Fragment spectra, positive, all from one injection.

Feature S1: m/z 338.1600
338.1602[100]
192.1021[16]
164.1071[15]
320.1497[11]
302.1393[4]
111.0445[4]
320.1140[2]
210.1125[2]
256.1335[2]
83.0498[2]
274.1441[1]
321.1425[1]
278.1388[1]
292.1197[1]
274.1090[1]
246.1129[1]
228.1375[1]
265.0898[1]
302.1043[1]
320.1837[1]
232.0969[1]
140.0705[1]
C17H24NO6+; most likely C17H23NO6 as [M+H]+. No structure assigned. It comes off at 192 s.
Fragment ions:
- 338.1602 C17H24NO6+ (precursor)
- 320.1497 C17H22NO5+ (loss of H2O)
- 302.1393 C17H20NO4+ (loss of 2 H2O)
- 292.1197 C15H18NO5+ (loss of C2H6O)
- 278.1388 C15H20NO4+ (loss of C2H4O2)
- 274.1441 C16H20NO3+ (loss of CH2O2 + H2O)
- 274.1090 C15H16NO4+ (loss of C2H8O2)
- 256.1335 C16H18NO2+ (loss of CH6O4)
- 246.1129 C14H16NO3+ (loss of C3H8O3)
- 210.1125 C11H16NO3+
- 192.1021 C11H14NO2+
- 164.1071 C10H14NO+
- 111.0445 C6H7O2+
- 83.0498 C5H7O+

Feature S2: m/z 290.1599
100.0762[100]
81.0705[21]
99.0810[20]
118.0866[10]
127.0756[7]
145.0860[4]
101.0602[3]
C13H24NO6+; most likely C13H23NO6 as [M+H]+. No structure assigned. Class: Carboxylic acids and derivatives. It comes off at 195 s.
Fragment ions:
- 127.0756 C7H11O2+
- 118.0866 C5H12NO2+
- 100.0762 C5H10NO+
- 99.0810 C6H11O+
- 81.0705 C6H9+

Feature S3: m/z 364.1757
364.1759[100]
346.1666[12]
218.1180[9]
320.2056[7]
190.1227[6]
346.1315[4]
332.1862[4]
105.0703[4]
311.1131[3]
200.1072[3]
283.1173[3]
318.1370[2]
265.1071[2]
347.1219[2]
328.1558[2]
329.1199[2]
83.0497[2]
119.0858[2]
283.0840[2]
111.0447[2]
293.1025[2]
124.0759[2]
Ion formula C19H26NO6+; adduct and structure open. It comes off at 196 s.
Fragment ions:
- 364.1759 C19H26NO6+ (precursor)
- 346.1666 C19H24NO5+ (loss of H2O)
- 328.1558 C19H22NO4+ (loss of 2 H2O)
- 293.1025 C15H17O6+ (loss of C4H9N)
- 265.1071 C14H17O5+ (loss of C5H9NO)
- 218.1180 C13H16NO2+
- 200.1072 C13H14NO+
- 190.1227 C12H16NO+
- 124.0759 C7H10NO+
- 119.0858 C9H11+
- 111.0447 C6H7O2+
- 105.0703 C8H9+
- 83.0497 C5H7O+

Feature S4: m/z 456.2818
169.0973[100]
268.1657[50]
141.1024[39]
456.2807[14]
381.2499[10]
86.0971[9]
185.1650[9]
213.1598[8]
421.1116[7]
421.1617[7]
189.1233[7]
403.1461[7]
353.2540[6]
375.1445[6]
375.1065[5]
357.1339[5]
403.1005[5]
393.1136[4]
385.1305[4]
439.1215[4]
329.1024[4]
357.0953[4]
C21H38N5O6+; most likely C21H37N5O6 as [M+H]+. No structure assigned. It comes off at 206 s.
Fragment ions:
- 456.2807 C21H38N5O6+ (precursor)
- 381.2499 C19H33N4O4+ (loss of C2H5NO2)
- 268.1657 C13H22N3O3+
- 213.1598 C11H21N2O2+
- 189.1233 C8H17N2O3+
- 185.1650 C10H21N2O+
- 169.0973 C8H13N2O2+
- 141.1024 C7H13N2O+
- 86.0971 C5H12N+

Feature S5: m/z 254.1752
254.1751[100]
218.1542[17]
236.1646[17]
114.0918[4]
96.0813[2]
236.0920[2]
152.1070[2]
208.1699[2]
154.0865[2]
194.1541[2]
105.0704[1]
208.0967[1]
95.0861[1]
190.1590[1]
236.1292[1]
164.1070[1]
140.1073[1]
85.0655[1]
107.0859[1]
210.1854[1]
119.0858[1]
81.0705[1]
C14H24NO3+; most likely C14H23NO3 as [M+H]+. No structure assigned. It comes off at 218 s.
Fragment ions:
- 254.1751 C14H24NO3+ (precursor)
- 236.1646 C14H22NO2+ (loss of H2O)
- 218.1542 C14H20NO+ (loss of 2 H2O)
- 210.1854 C13H24NO+ (loss of CO2)
- 208.1699 C13H22NO+ (loss of CH2O2)
- 194.1541 C12H20NO+ (loss of C2H4O2)
- 190.1590 C13H20N+ (loss of CH2O2 + H2O)
- 164.1070 C10H14NO+ (loss of C4H10O2)
- 154.0865 C8H12NO2+
- 152.1070 C9H14NO+
- 140.1073 C8H14NO+
- 119.0858 C9H11+
- 114.0918 C6H12NO+
- 107.0859 C8H11+
- 105.0704 C8H9+
- 96.0813 C6H10N+
- 95.0861 C7H11+
- 85.0655 C5H9O+
- 81.0705 C6H9+

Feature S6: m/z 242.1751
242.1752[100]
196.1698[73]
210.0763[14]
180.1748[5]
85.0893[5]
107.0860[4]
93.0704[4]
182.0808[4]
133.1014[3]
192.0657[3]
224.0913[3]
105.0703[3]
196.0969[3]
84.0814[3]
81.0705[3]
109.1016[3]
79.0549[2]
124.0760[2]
C13H24NO3+; most likely C13H23NO3 as [M+H]+. No structure assigned. It comes off at 226 s.
Fragment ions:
- 242.1752 C13H24NO3+ (precursor)
- 196.1698 C12H22NO+ (loss of CH2O2)
- 180.1748 C12H22N+ (loss of CH2O3)
- 107.0860 C8H11+
- 105.0703 C8H9+
- 93.0704 C7H9+

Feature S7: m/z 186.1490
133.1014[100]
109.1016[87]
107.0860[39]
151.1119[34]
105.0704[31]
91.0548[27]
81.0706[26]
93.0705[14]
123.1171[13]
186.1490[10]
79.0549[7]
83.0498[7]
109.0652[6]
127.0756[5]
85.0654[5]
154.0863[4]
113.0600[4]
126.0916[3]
Ion formula C10H20NO2+; adduct and structure open. It comes off at 227 s.
Fragment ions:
- 186.1490 C10H20NO2+ (precursor)
- 151.1119 C10H15O+ (loss of H2O + NH3)
- 127.0756 C7H11O2+ (loss of C3H9N)
- 123.1171 C9H15+ (loss of CH5NO2)
- 109.1016 C8H13+ (loss of C2H7NO2)
- 109.0652 C7H9O+ (loss of C3H11NO)
- 107.0860 C8H11+ (loss of C2H9NO2)
- 105.0704 C8H9+ (loss of C2H11NO2)
- 93.0705 C7H9+ (loss of C3H11NO2)
- 91.0548 C7H7+ (loss of C3H13NO2)
- 85.0654 C5H9O+
- 83.0498 C5H7O+
- 81.0706 C6H9+
- 79.0549 C6H7+

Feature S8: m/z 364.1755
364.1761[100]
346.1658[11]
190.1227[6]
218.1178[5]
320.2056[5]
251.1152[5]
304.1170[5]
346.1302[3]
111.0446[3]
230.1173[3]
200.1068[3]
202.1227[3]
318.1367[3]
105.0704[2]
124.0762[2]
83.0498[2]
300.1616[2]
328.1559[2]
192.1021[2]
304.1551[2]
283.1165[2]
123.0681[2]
Ion formula C19H26NO6+; adduct and structure open. It comes off at 232 s.
Fragment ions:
- 364.1761 C19H26NO6+ (precursor)
- 346.1658 C19H24NO5+ (loss of H2O)
- 328.1559 C19H22NO4+ (loss of 2 H2O)
- 304.1551 C17H22NO4+ (loss of C2H4O2)
- 300.1616 C18H22NO3+ (loss of CH2O2 + H2O)
- 251.1152 C13H17NO4+•
- 218.1178 C13H16NO2+
- 202.1227 C13H16NO+
- 200.1068 C13H14NO+
- 192.1021 C11H14NO2+
- 190.1227 C12H16NO+
- 124.0762 C7H10NO+
- 123.0681 C7H9NO+•
- 111.0446 C6H7O2+
- 105.0704 C8H9+
- 83.0498 C5H7O+

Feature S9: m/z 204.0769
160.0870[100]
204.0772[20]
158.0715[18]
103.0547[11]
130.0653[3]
Ion formula C10H10N3O2+; adduct and structure open. It comes off at 253 s.
Fragment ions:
- 204.0772 C10H10N3O2+ (precursor)
- 160.0870 C9H10N3+ (loss of CO2)
- 158.0715 C9H8N3+ (loss of CH2O2)
- 103.0547 C8H7+

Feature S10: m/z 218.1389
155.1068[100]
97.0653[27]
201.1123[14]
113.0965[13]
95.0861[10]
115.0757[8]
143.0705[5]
Ion formula C10H20NO4+; adduct and structure open. It comes off at 262 s.
Fragment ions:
- 201.1123 C10H17O4+ (loss of NH3)
- 155.1068 C9H15O2+ (loss of CH5NO2)
- 143.0705 C7H11O3+ (loss of C3H9NO)
- 115.0757 C6H11O2+
- 113.0965 C7H13O+
- 97.0653 C6H9O+
- 95.0861 C7H11+

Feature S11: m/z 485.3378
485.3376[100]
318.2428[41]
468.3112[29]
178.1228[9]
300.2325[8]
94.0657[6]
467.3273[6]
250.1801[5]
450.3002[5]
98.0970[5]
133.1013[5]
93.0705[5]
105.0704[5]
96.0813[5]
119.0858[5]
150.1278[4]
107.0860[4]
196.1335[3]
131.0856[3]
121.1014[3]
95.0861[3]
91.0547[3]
Ion formula C29H45N2O4+; adduct and structure open. It comes off at 268 s.
Fragment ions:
- 485.3376 C29H45N2O4+ (precursor)
- 468.3112 C29H42NO4+ (loss of NH3)
- 467.3273 C29H43N2O3+ (loss of H2O)
- 318.2428 C20H32NO2+
- 300.2325 C20H30NO+
- 250.1801 C15H24NO2+
- 196.1335 C11H18NO2+
- 178.1228 C11H16NO+
- 150.1278 C10H16N+
- 131.0856 C10H11+
- 121.1014 C9H13+
- 119.0858 C9H11+
- 107.0860 C8H11+
- 105.0704 C8H9+
- 98.0970 C6H12N+
- 96.0813 C6H10N+
- 95.0861 C7H11+
- 94.0657 C6H8N+
- 93.0705 C7H9+
- 91.0547 C7H7+

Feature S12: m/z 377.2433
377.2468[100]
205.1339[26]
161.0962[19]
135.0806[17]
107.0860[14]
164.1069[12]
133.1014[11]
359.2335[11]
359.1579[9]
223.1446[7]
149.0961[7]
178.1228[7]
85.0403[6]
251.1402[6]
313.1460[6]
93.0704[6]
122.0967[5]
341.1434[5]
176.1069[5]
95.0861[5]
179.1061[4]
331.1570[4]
Best ion formula, uncertain: C21H33N2O4+. It comes off at 269 s.
Fragment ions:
- 377.2468 C21H33N2O4+ (precursor)
- 359.2335 C21H31N2O3+ (loss of H2O)
- 251.1402 C13H19N2O3+
- 223.1446 C12H19N2O2+
- 205.1339 C12H17N2O+
- 178.1228 C11H16NO+
- 176.1069 C11H14NO+
- 164.1069 C10H14NO+
- 161.0962 C11H13O+
- 149.0961 C10H13O+
- 135.0806 C9H11O+
- 122.0967 C8H12N+
- 107.0860 C8H11+
- 95.0861 C7H11+
- 93.0704 C7H9+
- 85.0403 C3H5N2O+

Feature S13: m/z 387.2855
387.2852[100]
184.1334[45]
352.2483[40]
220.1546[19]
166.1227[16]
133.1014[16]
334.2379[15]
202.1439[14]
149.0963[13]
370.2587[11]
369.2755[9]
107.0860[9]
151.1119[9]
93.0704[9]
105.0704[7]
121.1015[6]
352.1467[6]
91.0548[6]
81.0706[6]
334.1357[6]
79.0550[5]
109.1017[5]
Ion formula C20H39N2O5+; adduct and structure open. It comes off at 270 s.
Fragment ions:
- 387.2852 C20H39N2O5+ (precursor)
- 369.2755 C20H37N2O4+ (loss of H2O)
- 352.2483 C20H34NO4+ (loss of H2O + NH3)
- 334.2379 C20H32NO3+ (loss of 2 H2O + NH3)
- 220.1546 C10H22NO4+
- 202.1439 C10H20NO3+
- 184.1334 C10H18NO2+
- 166.1227 C10H16NO+
- 151.1119 C10H15O+
- 149.0963 C10H13O+
- 121.1015 C9H13+
- 109.1017 C8H13+
- 107.0860 C8H11+
- 105.0704 C8H9+
- 93.0704 C7H9+
- 91.0548 C7H7+
- 81.0706 C6H9+
- 79.0550 C6H7+

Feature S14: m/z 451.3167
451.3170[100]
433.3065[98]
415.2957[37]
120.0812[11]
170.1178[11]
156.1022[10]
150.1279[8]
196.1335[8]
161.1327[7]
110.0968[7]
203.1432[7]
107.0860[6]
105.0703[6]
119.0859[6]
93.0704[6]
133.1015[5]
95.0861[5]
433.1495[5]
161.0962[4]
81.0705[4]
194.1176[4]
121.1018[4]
Ion formula C25H43N2O5+; adduct and structure open. It comes off at 275 s.
Fragment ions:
- 451.3170 C25H43N2O5+ (precursor)
- 433.3065 C25H41N2O4+ (loss of H2O)
- 415.2957 C25H39N2O3+ (loss of 2 H2O)
- 203.1432 C14H19O+
- 196.1335 C11H18NO2+
- 194.1176 C11H16NO2+
- 170.1178 C9H16NO2+
- 161.1327 C12H17+
- 161.0962 C11H13O+
- 156.1022 C8H14NO2+
- 150.1279 C10H16N+
- 120.0812 C8H10N+
- 119.0859 C9H11+
- 110.0968 C7H12N+
- 107.0860 C8H11+
- 105.0703 C8H9+
- 95.0861 C7H11+
- 93.0704 C7H9+
- 81.0705 C6H9+

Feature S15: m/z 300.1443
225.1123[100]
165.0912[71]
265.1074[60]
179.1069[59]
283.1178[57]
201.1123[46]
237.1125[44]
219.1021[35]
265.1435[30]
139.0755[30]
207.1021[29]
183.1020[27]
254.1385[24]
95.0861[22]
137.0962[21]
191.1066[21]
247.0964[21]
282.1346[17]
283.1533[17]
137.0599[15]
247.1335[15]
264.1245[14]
Ion formula C14H22NO6+; adduct and structure open. Class: Carboxylic acids and derivatives. It comes off at 277 s.
Fragment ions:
- 283.1178 C14H19O6+ (loss of NH3)
- 282.1346 C14H20NO5+ (loss of H2O)
- 265.1074 C14H17O5+ (loss of H2O + NH3)
- 264.1245 C14H18NO4+ (loss of 2 H2O)
- 237.1125 C13H17O4+ (loss of CH5NO2)
- 225.1123 C12H17O4+ (loss of C2H5NO2)
- 219.1021 C13H15O3+ (loss of CH7NO3)
- 207.1021 C12H15O3+ (loss of C2H7NO3)
- 201.1123 C10H17O4+ (loss of C4H5NO2)
- 191.1066 C12H15O2+
- 183.1020 C10H15O3+
- 179.1069 C11H15O2+
- 165.0912 C10H13O2+
- 139.0755 C8H11O2+
- 137.0962 C9H13O+
- 137.0599 C8H9O2+
- 95.0861 C7H11+

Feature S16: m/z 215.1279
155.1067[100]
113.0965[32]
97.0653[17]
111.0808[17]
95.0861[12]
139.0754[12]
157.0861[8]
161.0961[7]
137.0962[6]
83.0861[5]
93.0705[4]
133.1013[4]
Ion formula C11H19O4+; adduct and structure open. Class: Keto acids and derivatives. It comes off at 294 s.
Fragment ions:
- 161.0961 C11H13O+ (loss of 3 H2O)
- 157.0861 C8H13O3+ (loss of C3H6O)
- 155.1067 C9H15O2+ (loss of C2H4O2)
- 139.0754 C8H11O2+ (loss of C3H8O2)
- 137.0962 C9H13O+ (loss of C2H6O3)
- 113.0965 C7H13O+
- 111.0808 C7H11O+
- 97.0653 C6H9O+
- 95.0861 C7H11+
- 83.0861 C6H11+

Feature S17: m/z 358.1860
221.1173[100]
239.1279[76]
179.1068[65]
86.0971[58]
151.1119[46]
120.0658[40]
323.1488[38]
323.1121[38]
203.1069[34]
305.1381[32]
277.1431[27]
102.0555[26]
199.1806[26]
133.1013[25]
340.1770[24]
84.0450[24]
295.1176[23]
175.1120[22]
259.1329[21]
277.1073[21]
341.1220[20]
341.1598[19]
Ion formula C17H28NO7+; adduct and structure open. It comes off at 306 s.
Fragment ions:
- 341.1598 C17H25O7+ (loss of NH3)
- 340.1770 C17H26NO6+ (loss of H2O)
- 277.1073 C15H17O5+ (loss of C2H11NO2)
- 259.1329 C16H19O3+ (loss of CH9NO4)
- 239.1279 C13H19O4+
- 221.1173 C13H17O3+
- 179.1068 C11H15O2+
- 175.1120 C12H15O+
- 151.1119 C10H15O+
- 120.0658 C4H10NO3+
- 102.0555 C4H8NO2+
- 86.0971 C5H12N+
- 84.0450 C4H6NO+

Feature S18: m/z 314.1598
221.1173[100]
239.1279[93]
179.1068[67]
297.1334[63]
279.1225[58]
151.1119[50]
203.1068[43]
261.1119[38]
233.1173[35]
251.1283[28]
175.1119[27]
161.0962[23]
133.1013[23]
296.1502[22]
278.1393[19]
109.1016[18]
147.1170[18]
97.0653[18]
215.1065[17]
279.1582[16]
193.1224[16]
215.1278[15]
Ion formula C15H24NO6+; adduct and structure open. It comes off at 306 s.
Fragment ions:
- 297.1334 C15H21O6+ (loss of NH3)
- 296.1502 C15H22NO5+ (loss of H2O)
- 278.1393 C15H20NO4+ (loss of 2 H2O)
- 251.1283 C14H19O4+ (loss of CH5NO2)
- 239.1279 C13H19O4+ (loss of C2H5NO2)
- 233.1173 C14H17O3+ (loss of CH7NO3)
- 221.1173 C13H17O3+ (loss of C2H7NO3)
- 215.1278 C11H19O4+ (loss of C4H5NO2)
- 215.1065 C14H15O2+ (loss of CH9NO4)
- 203.1068 C13H15O2+
- 193.1224 C12H17O2+
- 179.1068 C11H15O2+
- 175.1119 C12H15O+
- 161.0962 C11H13O+
- 151.1119 C10H15O+
- 147.1170 C11H15+
- 109.1016 C8H13+
- 97.0653 C6H9O+

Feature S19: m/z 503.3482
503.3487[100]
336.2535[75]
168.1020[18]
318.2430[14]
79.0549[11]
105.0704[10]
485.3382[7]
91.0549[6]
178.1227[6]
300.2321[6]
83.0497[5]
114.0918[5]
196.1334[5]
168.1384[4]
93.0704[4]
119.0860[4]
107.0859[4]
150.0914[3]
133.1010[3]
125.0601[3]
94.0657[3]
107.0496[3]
Ion formula C29H47N2O5+; adduct and structure open. It comes off at 307 s.
Fragment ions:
- 503.3487 C29H47N2O5+ (precursor)
- 485.3382 C29H45N2O4+ (loss of H2O)
- 336.2535 C20H34NO3+
- 318.2430 C20H32NO2+
- 196.1334 C11H18NO2+
- 178.1227 C11H16NO+
- 168.1384 C10H18NO+
- 168.1020 C9H14NO2+
- 150.0914 C9H12NO+
- 119.0860 C9H11+
- 114.0918 C6H12NO+
- 107.0859 C8H11+
- 105.0704 C8H9+
- 93.0704 C7H9+
- 91.0549 C7H7+
- 83.0497 C5H7O+
- 79.0549 C6H7+

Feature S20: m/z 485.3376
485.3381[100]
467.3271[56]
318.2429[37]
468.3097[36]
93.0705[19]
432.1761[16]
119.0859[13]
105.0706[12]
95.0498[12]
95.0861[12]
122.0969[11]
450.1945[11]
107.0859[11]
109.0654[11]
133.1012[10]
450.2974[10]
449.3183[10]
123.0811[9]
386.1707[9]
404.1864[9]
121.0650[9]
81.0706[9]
Ion formula C29H45N2O4+; adduct and structure open. It comes off at 308 s.
Fragment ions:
- 485.3381 C29H45N2O4+ (precursor)
- 467.3271 C29H43N2O3+ (loss of H2O)
- 449.3183 C29H41N2O2+ (loss of 2 H2O)
- 318.2429 C20H32NO2+
- 123.0811 C8H11O+
- 122.0969 C8H12N+
- 121.0650 C8H9O+
- 119.0859 C9H11+
- 109.0654 C7H9O+
- 107.0859 C8H11+
- 105.0706 C8H9+
- 95.0861 C7H11+
- 95.0498 C6H7O+
- 93.0705 C7H9+
- 81.0706 C6H9+

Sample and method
Source given for the study: environmental samples
Instrument: Q Exactive
Preparation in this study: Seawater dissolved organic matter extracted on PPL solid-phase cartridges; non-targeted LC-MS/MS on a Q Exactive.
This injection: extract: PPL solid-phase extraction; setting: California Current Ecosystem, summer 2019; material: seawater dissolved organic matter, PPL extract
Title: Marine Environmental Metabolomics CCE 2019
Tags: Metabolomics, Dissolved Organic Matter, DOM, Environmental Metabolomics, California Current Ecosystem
